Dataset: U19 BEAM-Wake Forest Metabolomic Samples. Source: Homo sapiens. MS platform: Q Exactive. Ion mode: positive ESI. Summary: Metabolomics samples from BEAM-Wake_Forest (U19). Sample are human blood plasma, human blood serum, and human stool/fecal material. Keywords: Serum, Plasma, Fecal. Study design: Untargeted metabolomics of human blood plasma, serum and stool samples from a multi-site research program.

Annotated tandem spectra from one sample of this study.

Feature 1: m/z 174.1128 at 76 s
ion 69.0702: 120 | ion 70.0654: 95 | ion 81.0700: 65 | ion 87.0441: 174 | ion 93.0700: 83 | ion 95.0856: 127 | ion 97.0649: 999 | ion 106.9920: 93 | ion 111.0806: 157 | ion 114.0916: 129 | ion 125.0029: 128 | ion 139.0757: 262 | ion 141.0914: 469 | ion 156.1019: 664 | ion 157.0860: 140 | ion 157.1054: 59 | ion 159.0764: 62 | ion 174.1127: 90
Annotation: Ion formula C8H16NO3+; adduct and structure open.
Peaks:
  69.0702: C5H9+ (loss of C3H7NO3)
  81.0700: C6H9+ (loss of C2H7NO3)
  87.0441: C4H7O2+ (loss of C4H9NO)
  93.0700: C7H9+ (loss of CH7NO3)
  95.0856: C7H11+ (loss of CH5NO3)
  97.0649: C6H9O+ (loss of C2H7NO2)
  111.0806: C7H11O+ (loss of CH5NO2)
  139.0757: C8H11O2+ (loss of H2O + NH3)
  156.1019: C8H14NO2+ (loss of H2O)
  157.0860: C8H13O3+ (loss of NH3)
  174.1127: precursor

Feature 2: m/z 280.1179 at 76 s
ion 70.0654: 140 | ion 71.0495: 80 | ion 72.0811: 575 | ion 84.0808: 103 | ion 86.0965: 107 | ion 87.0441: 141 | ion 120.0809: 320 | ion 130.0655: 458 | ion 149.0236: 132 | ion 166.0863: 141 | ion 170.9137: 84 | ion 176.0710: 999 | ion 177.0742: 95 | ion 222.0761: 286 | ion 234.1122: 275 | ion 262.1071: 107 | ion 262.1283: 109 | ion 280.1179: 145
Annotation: C14H18NO5+; most likely C14H17NO5 as [M+H]+. No structure assigned.
Candidates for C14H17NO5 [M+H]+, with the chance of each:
  0.19 CC(=O)CC(NC(Cc1ccccc1)C(=O)O)C(=O)O (in silico)
  0.03 CC(=O)CC(O)C(=O)NC(Cc1ccccc1)C(=O)O (in silico)
  0.78 not listed
Peaks:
  70.0654: C4H8N+
  71.0495: C4H7O+
  72.0811: C4H10N+
  84.0808: C5H10N+ (loss of C9H8O5)
  86.0965: C5H12N+ (loss of C9H6O5)
  87.0441: C4H7O2+ (loss of C10H11NO3)
  120.0809: C8H10N+ (loss of C6H8O5)
  130.0655: C9H8N+ (loss of C5H10O5)
  149.0236: C8H5O3+ (loss of C6H13NO2)
  166.0863: C9H12NO2+ (loss of C5H6O3)
  176.0710: C10H10NO2+ (loss of C4H8O3)
  222.0761: C11H12NO4+ (loss of C3H6O)
  234.1122: C13H16NO3+ (loss of CH2O2)
  262.1071: C14H16NO4+ (loss of H2O)
  280.1179: precursor

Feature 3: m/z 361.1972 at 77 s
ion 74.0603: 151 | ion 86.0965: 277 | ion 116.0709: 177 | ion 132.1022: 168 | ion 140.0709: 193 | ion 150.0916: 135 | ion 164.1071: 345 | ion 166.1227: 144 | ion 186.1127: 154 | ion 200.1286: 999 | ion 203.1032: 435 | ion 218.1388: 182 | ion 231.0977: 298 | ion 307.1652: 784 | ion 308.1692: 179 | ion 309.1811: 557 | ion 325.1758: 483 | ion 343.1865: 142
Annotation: C16H29N2O7+; most likely C16H28N2O7 as [M+H]+. No structure assigned.
Peaks:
  74.0603: C3H8NO+
  86.0965: C5H12N+
  116.0709: C5H10NO2+
  132.1022: C6H14NO2+
  140.0709: C7H10NO2+
  150.0916: C9H12NO+
  164.1071: C10H14NO+ (loss of C6H15NO6)
  166.1227: C10H16NO+ (loss of C6H13NO6)
  186.1127: C9H16NO3+ (loss of C7H13NO4)
  200.1286: C10H18NO3+ (loss of C6H11NO4)
  203.1032: C8H15N2O4+ (loss of C8H14O3)
  218.1388: C10H20NO4+ (loss of C6H9NO3)
  231.0977: C9H15N2O5+ (loss of C7H14O2)
  307.1652: C16H23N2O4+ (loss of 3 H2O)
  325.1758: C16H25N2O5+ (loss of 2 H2O)
  343.1865: C16H27N2O6+ (loss of H2O)

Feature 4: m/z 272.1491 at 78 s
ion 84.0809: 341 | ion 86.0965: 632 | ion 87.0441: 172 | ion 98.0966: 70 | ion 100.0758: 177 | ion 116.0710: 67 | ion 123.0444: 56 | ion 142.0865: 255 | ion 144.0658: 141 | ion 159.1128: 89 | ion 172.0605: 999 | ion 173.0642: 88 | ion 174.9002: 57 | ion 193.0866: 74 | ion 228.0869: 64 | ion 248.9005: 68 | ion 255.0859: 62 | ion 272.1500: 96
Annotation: Ion formula C13H22NO5+; adduct and structure open. Likely class: Carboxylic acids and derivatives.
Peaks:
  84.0809: C5H10N+ (loss of C8H12O5)
  86.0965: C5H12N+ (loss of C8H10O5)
  87.0441: C4H7O2+ (loss of C9H15NO3)
  98.0966: C6H12N+ (loss of C7H10O5)
  100.0758: C5H10NO+ (loss of C8H12O4)
  116.0710: C5H10NO2+ (loss of C8H12O3)
  123.0444: C7H7O2+ (loss of C6H15NO3)
  142.0865: C7H12NO2+ (loss of C6H10O3)
  144.0658: C6H10NO3+ (loss of C7H12O2)
  172.0605: C7H10NO4+ (loss of C6H12O)
  193.0866: C11H13O3+ (loss of C2H9NO2)
  228.0869: C10H14NO5+ (loss of C3H8)
  272.1500: precursor

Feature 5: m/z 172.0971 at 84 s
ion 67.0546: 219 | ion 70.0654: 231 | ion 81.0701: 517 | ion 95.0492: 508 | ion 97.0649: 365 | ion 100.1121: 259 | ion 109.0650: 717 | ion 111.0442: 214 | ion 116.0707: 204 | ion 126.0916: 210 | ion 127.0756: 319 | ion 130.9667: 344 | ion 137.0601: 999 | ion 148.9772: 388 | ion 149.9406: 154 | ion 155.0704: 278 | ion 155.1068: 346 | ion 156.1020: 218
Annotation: Ion formula C8H14NO3+; adduct and structure open.
Peaks:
  67.0546: C5H7+ (loss of C3H7NO3)
  81.0701: C6H9+ (loss of C2H5NO3)
  95.0492: C6H7O+ (loss of C2H7NO2)
  97.0649: C6H9O+ (loss of C2H5NO2)
  109.0650: C7H9O+ (loss of CH5NO2)
  111.0442: C6H7O2+ (loss of C2H7NO)
  127.0756: C7H11O2+ (loss of CH3NO)
  137.0601: C8H9O2+ (loss of H2O + NH3)
  155.0704: C8H11O3+ (loss of NH3)

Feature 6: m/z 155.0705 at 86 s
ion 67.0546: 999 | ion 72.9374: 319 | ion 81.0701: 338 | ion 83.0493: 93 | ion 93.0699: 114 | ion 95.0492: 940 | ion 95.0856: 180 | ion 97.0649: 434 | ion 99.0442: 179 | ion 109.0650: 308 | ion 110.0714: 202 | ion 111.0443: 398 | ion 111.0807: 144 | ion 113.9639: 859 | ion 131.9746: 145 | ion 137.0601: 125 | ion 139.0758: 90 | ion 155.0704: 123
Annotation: Ion formula C8H11O3+; adduct and structure open.
Peaks:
  67.0546: C5H7+ (loss of C3H4O3)
  81.0701: C6H9+ (loss of C2H2O3)
  83.0493: C5H7O+ (loss of C3H4O2)
  93.0699: C7H9+ (loss of CH2O3)
  95.0492: C6H7O+ (loss of C2H4O2)
  97.0649: C6H9O+ (loss of C2H2O2)
  99.0442: C5H7O2+ (loss of C3H4O)
  109.0650: C7H9O+ (loss of CH2O2)
  111.0443: C6H7O2+ (loss of C2H4O)
  111.0807: C7H11O+ (loss of CO2)
  137.0601: C8H9O2+ (loss of H2O)
  155.0704: precursor

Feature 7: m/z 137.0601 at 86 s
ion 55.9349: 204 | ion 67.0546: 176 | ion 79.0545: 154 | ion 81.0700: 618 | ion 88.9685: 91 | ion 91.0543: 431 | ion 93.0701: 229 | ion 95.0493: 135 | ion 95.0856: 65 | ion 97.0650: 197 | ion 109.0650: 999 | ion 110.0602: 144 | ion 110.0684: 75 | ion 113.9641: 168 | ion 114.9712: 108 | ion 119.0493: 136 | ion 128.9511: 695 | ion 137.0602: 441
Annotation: Ion formula C8H9O2+; adduct and structure open.
Peaks:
  67.0546: C5H7+ (loss of C3H2O2)
  79.0545: C6H7+ (loss of C2H2O2)
  81.0700: C6H9+ (loss of C2O2)
  91.0543: C7H7+ (loss of CH2O2)
  93.0701: C7H9+ (loss of CO2)
  95.0493: C6H7O+ (loss of C2H2O)
  109.0650: C7H9O+ (loss of CO)
  119.0493: C8H7O+ (loss of H2O)
  137.0602: precursor

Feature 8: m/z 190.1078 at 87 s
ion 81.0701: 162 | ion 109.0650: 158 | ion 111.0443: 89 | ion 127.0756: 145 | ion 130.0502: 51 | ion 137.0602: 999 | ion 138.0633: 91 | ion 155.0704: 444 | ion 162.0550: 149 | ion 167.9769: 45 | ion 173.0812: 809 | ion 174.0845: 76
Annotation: Ion formula C8H16NO4+; adduct and structure open.
Peaks:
  81.0701: C6H9+ (loss of C2H7NO4)
  109.0650: C7H9O+ (loss of CH7NO3)
  111.0443: C6H7O2+ (loss of C2H9NO2)
  127.0756: C7H11O2+ (loss of CH5NO2)
  137.0602: C8H9O2+ (loss of 2 H2O + NH3)
  155.0704: C8H11O3+ (loss of H2O + NH3)
  173.0812: C8H13O4+ (loss of NH3)

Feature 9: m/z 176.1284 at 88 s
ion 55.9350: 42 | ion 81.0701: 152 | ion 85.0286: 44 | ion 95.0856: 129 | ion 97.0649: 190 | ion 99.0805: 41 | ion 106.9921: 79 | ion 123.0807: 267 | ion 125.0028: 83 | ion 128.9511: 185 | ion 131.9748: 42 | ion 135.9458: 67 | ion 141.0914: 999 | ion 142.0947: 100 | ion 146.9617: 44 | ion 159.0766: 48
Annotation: C8H18NO3+; most likely C8H14O3 as [M+NH4]+. No structure assigned.
Candidates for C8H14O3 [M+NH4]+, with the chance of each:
  0.05 5-ethyl-5-[(1R)-1-hydroxyethyl]oxolan-2-one, CCC1(C(C)O)CCC(=O)O1
  0.05 4-ethyl-5-oxohexanoic acid, CCC(CCC(=O)O)C(C)=O
  0.04 6-(1-hydroxyethyl)-5-methyloxan-2-one, CC(O)C1OC(=O)CCC1C
  0.86 not listed
Peaks:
  81.0701: C6H9+ (loss of C2H9NO3)
  85.0286: C4H5O2+ (loss of C4H13NO)
  95.0856: C7H11+ (loss of CH7NO3)
  97.0649: C6H9O+ (loss of C2H9NO2)
  99.0805: C6H11O+ (loss of C2H7NO2)
  123.0807: C8H11O+ (loss of 2 H2O + NH3)
  141.0914: C8H13O2+ (loss of H2O + NH3)

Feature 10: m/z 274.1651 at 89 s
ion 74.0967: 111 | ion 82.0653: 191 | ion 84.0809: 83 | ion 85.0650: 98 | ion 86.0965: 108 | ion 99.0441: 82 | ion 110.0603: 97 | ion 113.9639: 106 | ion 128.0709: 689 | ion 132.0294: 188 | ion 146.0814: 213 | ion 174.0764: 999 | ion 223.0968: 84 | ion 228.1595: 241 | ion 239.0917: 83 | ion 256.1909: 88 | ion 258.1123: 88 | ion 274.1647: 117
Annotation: Ion formula C13H24NO5+; adduct and structure open. Likely class: Carboxylic acids and derivatives.
Peaks:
  74.0967: C4H12N+
  82.0653: C5H8N+ (loss of C8H16O5)
  84.0809: C5H10N+ (loss of C8H14O5)
  85.0650: C5H9O+ (loss of C8H15NO4)
  86.0965: C5H12N+ (loss of C8H12O5)
  99.0441: C5H7O2+ (loss of C8H17NO3)
  110.0603: C6H8NO+ (loss of C7H16O4)
  128.0709: C6H10NO2+ (loss of C7H14O3)
  132.0294: C4H6NO4+ (loss of C9H18O)
  146.0814: C6H12NO3+ (loss of C7H12O2)
  174.0764: C7H12NO4+ (loss of C6H12O)
  228.1595: C12H22NO3+ (loss of CH2O2)
  274.1647: precursor

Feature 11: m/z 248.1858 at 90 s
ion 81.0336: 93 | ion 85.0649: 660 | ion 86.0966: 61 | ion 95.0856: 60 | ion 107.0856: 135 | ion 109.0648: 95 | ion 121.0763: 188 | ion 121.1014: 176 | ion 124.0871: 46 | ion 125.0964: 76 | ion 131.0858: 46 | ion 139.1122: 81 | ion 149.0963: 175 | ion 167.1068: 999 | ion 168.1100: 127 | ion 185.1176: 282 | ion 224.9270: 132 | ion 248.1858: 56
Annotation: Ion formula C12H26NO4+; adduct and structure open.
Peaks:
  81.0336: C5H5O+ (loss of C7H21NO3)
  85.0649: C5H9O+ (loss of C7H17NO3)
  95.0856: C7H11+ (loss of C5H15NO4)
  107.0856: C8H11+ (loss of C4H15NO4)
  109.0648: C7H9O+ (loss of C5H17NO3)
  121.1014: C9H13+ (loss of C3H13NO4)
  125.0964: C8H13O+ (loss of C4H13NO3)
  131.0858: C10H11+ (loss of C2H15NO4)
  139.1122: C9H15O+ (loss of C3H11NO3)
  149.0963: C10H13O+ (loss of C2H13NO3)
  167.1068: C10H15O2+ (loss of C2H11NO2)
  185.1176: C10H17O3+ (loss of C2H9NO)
  248.1858: precursor

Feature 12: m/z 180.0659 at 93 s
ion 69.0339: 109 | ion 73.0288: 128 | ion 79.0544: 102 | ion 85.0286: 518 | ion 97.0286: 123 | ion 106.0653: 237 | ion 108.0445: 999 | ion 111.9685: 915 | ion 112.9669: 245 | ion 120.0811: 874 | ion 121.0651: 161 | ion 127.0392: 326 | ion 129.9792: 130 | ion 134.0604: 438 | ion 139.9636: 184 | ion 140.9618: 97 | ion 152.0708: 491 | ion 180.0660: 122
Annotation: Ion formula C9H10NO3+; adduct and structure open.
Candidates, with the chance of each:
  0.09 2-[2-formyl-5-(hydroxymethyl)pyrrol-1-yl]propanoic acid, CC(C(=O)O)n1c(C=O)ccc1CO as [M+H-H2O]+ (in silico)
  0.08 CC1C(=O)OCc2ccc(C=O)n21 as [M+H]+
  0.83 not listed
Peaks:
  69.0339: C4H5O+ (loss of C5H5NO2)
  73.0288: C3H5O2+ (loss of C6H5NO)
  79.0544: C6H7+ (loss of C3H3NO3)
  85.0286: C4H5O2+ (loss of C5H5NO)
  97.0286: C5H5O2+ (loss of C4H5NO)
  106.0653: C7H8N+ (loss of C2H2O3)
  108.0445: C6H6NO+ (loss of C3H4O2)
  121.0651: C8H9O+ (loss of CHNO2)
  127.0392: C6H7O3+ (loss of C3H3N)
  134.0604: C8H8NO+ (loss of CH2O2)
  152.0708: C8H10NO2+ (loss of CO)
  180.0660: precursor
